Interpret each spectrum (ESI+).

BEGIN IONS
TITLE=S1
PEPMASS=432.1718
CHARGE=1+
163.0603 3
145.0496 12 C6H9O4+
127.0391 11 C6H7O3+
97.0288 5 C5H5O2+
90.0555 100
85.0290 11 C4H5O2+
END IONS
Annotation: Formula only (level 4): ion C15H30NO13+; adduct uncertain. Eluted at 1.9 min.

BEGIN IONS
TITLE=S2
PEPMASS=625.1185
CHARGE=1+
439.0640 44
319.0448 30 C15H11O8+
313.0355 13 C16H9O7+
303.0489 13
301.0338 58 C15H9O7+
299.0572 13
291.0500 25 C14H11O7+
289.0344 38 C14H9O7+
287.0548 21 C15H11O6+
273.0392 26 C14H9O6+
179.0335 21 C9H7O4+
143.0345 20 C6H7O4+
139.0391 100 C7H7O3+
127.0389 24 C6H7O3+
END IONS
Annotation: Ion C30H25O15+, likely [M+H]+ of C30H24O15; structure open. Class: Flavonoids. Eluted at 2.0 min.

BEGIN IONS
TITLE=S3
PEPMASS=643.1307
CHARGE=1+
425.0870 19 C22H17O9+
290.0424 15 C14H10O7+•
289.0347 42 C14H9O7+
287.0550 29 C15H11O6+
273.0401 26 C14H9O6+
263.0549 17 C13H11O6+
261.0395 24 C13H9O6+
231.0290 22 C12H7O5+
223.0239 42 C10H7O6+
181.0497 24 C9H9O4+
179.0338 29 C9H7O4+
163.0387 27 C9H7O3+
139.0390 100 C7H7O3+
127.0394 16 C6H7O3+
END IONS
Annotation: Ion C30H27O16+, likely [M+H]+ of C30H26O16; structure open. Eluted at 2.3 min.

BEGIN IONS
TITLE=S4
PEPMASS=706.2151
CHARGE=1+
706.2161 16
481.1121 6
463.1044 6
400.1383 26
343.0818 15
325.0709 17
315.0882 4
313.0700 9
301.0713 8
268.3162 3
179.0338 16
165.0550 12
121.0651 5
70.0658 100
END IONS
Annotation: No confident match or formula. Eluted at 2.3 min.

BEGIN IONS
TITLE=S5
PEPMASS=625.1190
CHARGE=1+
439.0668 78 C22H15O10+ (C8H10O5 lost)
319.0451 100 C15H11O8+
315.0521 21
313.0357 24 C16H9O7+
301.0342 95 C15H9O7+
297.0401 24 C16H9O6+
291.0508 46 C14H11O7+
289.0344 88 C14H9O7+
283.0239 17
273.0382 59
255.0298 22
177.0183 44 C9H5O4+
143.0340 79 C6H7O4+
139.0390 97 C7H7O3+
END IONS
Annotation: Ion C30H25O15+, likely [M+H]+ of C30H24O15; structure open. Class: Flavonoids. Eluted at 2.4 min.

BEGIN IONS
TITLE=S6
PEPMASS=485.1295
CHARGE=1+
371.0800 5
323.0758 8 C15H15O8+ (C6H10O5 lost)
305.0652 33 C15H13O7+ (C6H12O6 lost)
283.0809 12 C13H15O7+
277.0710 5 C14H13O6+
265.0706 6 C13H13O6+
247.0598 5 C13H11O5+
205.0492 21 C11H9O4+
181.0497 7 C9H9O4+
163.0387 8 C9H7O3+
155.0342 13 C7H7O4+
153.0185 6 C7H5O4+
151.0391 10 C8H7O3+
139.0390 100 C7H7O3+
END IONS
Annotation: Ion C21H25O13+, likely [M+H]+ of C21H24O13; structure open. Eluted at 2.6 min.

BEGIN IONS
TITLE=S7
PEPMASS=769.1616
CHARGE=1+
623.1028 40 C30H23O15+ (C6H10O4 lost)
455.0606 43 C22H15O11+
361.0539 12
331.0440 12 C16H11O8+
319.0448 100 C15H11O8+
305.0640 11
287.0551 33 C15H11O6+
263.0554 19 C13H11O6+
179.0339 29 C9H7O4+
151.0392 11 C8H7O3+
129.0547 14 C6H9O3+
127.0389 23 C6H7O3+
85.0289 42 C4H5O2+
71.0498 36 C4H7O+
END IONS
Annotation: Ion C36H33O19+, likely [M+H]+ of C36H32O19; structure open. Class: Flavonoids. Eluted at 3.5 min.

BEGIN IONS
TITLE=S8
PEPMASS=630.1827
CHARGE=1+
341.1345 32
323.1236 11
307.1169 3
307.0810 67 C15H15O7+
290.1019 9 C15H16NO5+
289.0706 7 C15H13O6+
273.0760 3
207.0764 10
181.0490 12 C9H9O4+
169.0494 7 C8H9O4+
151.0390 14 C8H7O3+
139.0390 100 C7H7O3+
121.0649 21 C8H9O+
81.0341 3
END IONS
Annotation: The ion is C30H32NO14+. Class: Flavonoids. Eluted at 3.5 min.

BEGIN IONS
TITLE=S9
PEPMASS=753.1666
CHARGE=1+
607.1079 100 C30H23O14+ (C6H10O4 lost)
439.0658 25 C22H15O10+
345.0611 19 C17H13O8+
315.0502 7 C16H11O7+
303.0502 42 C15H11O7+
289.0342 12 C14H9O7+
287.0549 13 C15H11O6+
263.0551 13 C13H11O6+
179.0336 11 C9H7O4+
151.0390 8 C8H7O3+
129.0552 9 C6H9O3+
127.0392 8 C6H7O3+
85.0289 32 C4H5O2+
71.0499 32 C4H7O+
END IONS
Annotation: Ion C36H33O18+, likely [M+H]+ of C36H32O18; structure open. Class: Flavonoids. Eluted at 3.5 min.

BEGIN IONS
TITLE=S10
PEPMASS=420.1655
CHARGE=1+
420.1599 12
388.1377 5
345.0972 6 C18H17O7+ (C3H9NO lost)
289.0706 100 C15H13O6+ (C6H13NO2 lost)
220.0975 6 C12H14NO3+
209.0808 6 C11H13O4+
205.0493 7 C11H9O4+
177.0547 7 C10H9O3+
163.0390 12 C9H7O3+
139.0390 78 C7H7O3+
132.1021 31 C6H14NO2+
115.0393 5 C5H7O3+
91.0548 8 C7H7+
86.0970 67 C5H12N+
END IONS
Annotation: Ion C21H26NO8+, likely [M+H]+ of C21H25NO8; structure open. Eluted at 3.6 min.

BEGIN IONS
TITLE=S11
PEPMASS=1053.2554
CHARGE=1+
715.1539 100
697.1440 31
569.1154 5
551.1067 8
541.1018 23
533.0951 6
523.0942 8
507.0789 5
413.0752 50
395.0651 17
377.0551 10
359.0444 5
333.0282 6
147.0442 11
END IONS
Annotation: Unassigned. Eluted at 3.7 min.

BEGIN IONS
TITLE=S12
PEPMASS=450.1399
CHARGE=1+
312.1082 4
289.0706 90 C15H13O6+ (C6H11NO4 lost)
205.0497 9 C11H9O4+
179.0705 4
169.0496 7 C8H9O4+
163.0389 13 C9H7O3+
162.0761 27 C6H12NO4+
151.0388 4
144.0657 17 C6H10NO3+
139.0390 100 C7H7O3+
120.0658 24 C4H10NO3+
116.0709 15 C5H10NO2+
102.0555 3
74.0607 8 C3H8NO+
END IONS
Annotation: The ion is C21H24NO10+. Eluted at 3.7 min.

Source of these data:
Species: Synsepalum dulcificum
Instrument: Orbitrap Fusion
Run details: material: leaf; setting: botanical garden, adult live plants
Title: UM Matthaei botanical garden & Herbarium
Keywords: Plant peptides
